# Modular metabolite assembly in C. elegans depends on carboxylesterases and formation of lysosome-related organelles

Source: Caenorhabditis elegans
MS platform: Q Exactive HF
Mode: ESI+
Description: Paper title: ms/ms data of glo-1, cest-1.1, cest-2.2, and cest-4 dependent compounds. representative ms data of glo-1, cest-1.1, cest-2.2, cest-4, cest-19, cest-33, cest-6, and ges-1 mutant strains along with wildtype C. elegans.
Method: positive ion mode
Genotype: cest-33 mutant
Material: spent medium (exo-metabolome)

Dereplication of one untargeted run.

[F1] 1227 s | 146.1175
58.0655 = 217
60.0811 = 287
62.9293 = 425
64.9276 = 238
72.0809 = 1421 C4H10N+ (loss of C3H6O2)
73.0285 = 9999 C3H5O2+ (loss of C4H11N)
74.0965 = 2167 C4H12N+ (loss of C3H4O2)
87.0422 = 5537
100.1077 = 3440
118.0617 = 326
121.9635 = 704
122.9668 = 490
123.9626 = 723
146.1176 = 4033 C7H16NO2+ precursor
Annotation: Composition C7H16NO2+; not identified further.

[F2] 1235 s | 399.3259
69.0701 = 641 C5H9+
95.0820 = 638
145.1012 = 793 C11H13+
147.0804 = 488 C10H11O+
173.0962 = 9413 C12H13O+
175.1118 = 2903 C12H15O+
187.1118 = 547 C13H15O+
191.1067 = 9999 C12H15O2+
201.1273 = 568 C14H17O+
213.1273 = 767 C15H17O+
215.1431 = 659 C15H19O+
227.1430 = 587 C16H19O+
381.3152 = 5566
399.3258 = 3398 C27H43O2+ precursor
Annotation: C27H43O2+; most likely C27H42O2 as [M+H]+. No structure assigned. Class: Steroids and steroid derivatives.
Possible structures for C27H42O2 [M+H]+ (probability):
CC(C)CCCC(C)C1CCC2C3=C(CCC21C)C1(C)CCC(O)CC1=CC3=O 0.44
CC1=C(C=CC2=CCCC3(C)C2CCC3C(C)CCCC(C)C)CC(O)CC1=O 0.06
not listed 0.50

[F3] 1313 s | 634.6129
56.0499 = 601 C3H6N+
67.0544 = 402 C5H7+
69.0701 = 393
81.0693 = 511 C6H9+
82.0645 = 1306 C5H8N+
83.0849 = 361
90.9740 = 2673
95.0820 = 501
158.9641 = 890
226.9514 = 3361
238.2529 = 1913 C16H32N+
250.2529 = 9999 C17H32N+
268.2634 = 976 C17H34NO+
616.6025 = 406
Annotation: C41H80NO3+; most likely C41H79NO3 as [M+H]+. No structure assigned. Class: Sphingolipids.

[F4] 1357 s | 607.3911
57.0702 = 2859 C4H9+
91.0516 = 260
147.1168 = 305
251.0467 = 636 C12H12O4P+
327.0780 = 7138
383.1406 = 1598
439.2032 = 2455
495.2656 = 9999 C30H40O4P+
551.3282 = 2580 C34H48O4P+ (loss of C4H8)
607.3910 = 211 C38H56O4P+ precursor
Annotation: C38H56O4P+; most likely C38H55O4P as [M+H]+. No structure assigned. Class: Organic phosphoric acids and derivatives.
Possible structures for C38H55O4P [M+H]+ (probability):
CC(C)(C)c1ccc(OP(=O)(Oc2ccc(C(C)(C)C)cc2C(C)(C)C)Oc2ccc(C(C)(C)C)cc2C(C)(C)C)cc1 (in silico) 0.15
(2-tert-butylphenyl) bis(2,4-ditert-butylphenyl) phosphate, CC(C)(C)c1ccc(OP(=O)(Oc2ccccc2C(C)(C)C)Oc2ccc(C(C)(C)C)cc2C(C)(C)C)c(C(C)(C)C)c1 0.14
not listed 0.71

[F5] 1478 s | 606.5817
56.0498 = 609 C3H6N+
67.0544 = 431 C5H7+
69.0700 = 357
79.0542 = 311
81.0693 = 457 C6H9+
82.0645 = 1265 C5H8N+
83.0849 = 293
95.0820 = 408
96.0772 = 268
97.0969 = 254
238.2528 = 2031 C16H32N+
250.2528 = 9999 C17H32N+
268.2634 = 1052 C17H34NO+
588.5709 = 442 C39H74NO2+ (loss of H2O)
Annotation: Lipid Cer 39:2;O2 (C39H75NO3, [M+H]+); chains and positions are not fixed.

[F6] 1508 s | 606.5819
56.0498 = 582 C3H6N+
67.0544 = 389
69.0700 = 355
79.0542 = 297
81.0693 = 394
82.0645 = 1171 C5H8N+
83.0849 = 324
93.0665 = 264
95.0820 = 392
96.0772 = 262
238.2528 = 1976 C16H32N+
250.2528 = 9999 C17H32N+
268.2634 = 1102 C17H34NO+
588.5709 = 541 C39H74NO2+ (loss of H2O)
Annotation: Lipid Cer 39:2;O2 (C39H75NO3, [M+H]+); chains and positions are not fixed.

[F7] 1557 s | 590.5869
56.0498 = 295
67.0544 = 337
69.0701 = 256
79.0542 = 234
81.0693 = 378
82.0645 = 1260 C5H8N+
93.0665 = 222
95.0820 = 289
96.0772 = 292
238.2529 = 967 C16H32N+
250.2529 = 9999 C17H32N+
268.2634 = 1199 C17H34NO+
572.5762 = 244
590.5861 = 239 C39H76NO2+ precursor
Annotation: C39H76NO2+; most likely C39H77NO3 as [M+H-H2O]+. No structure assigned.
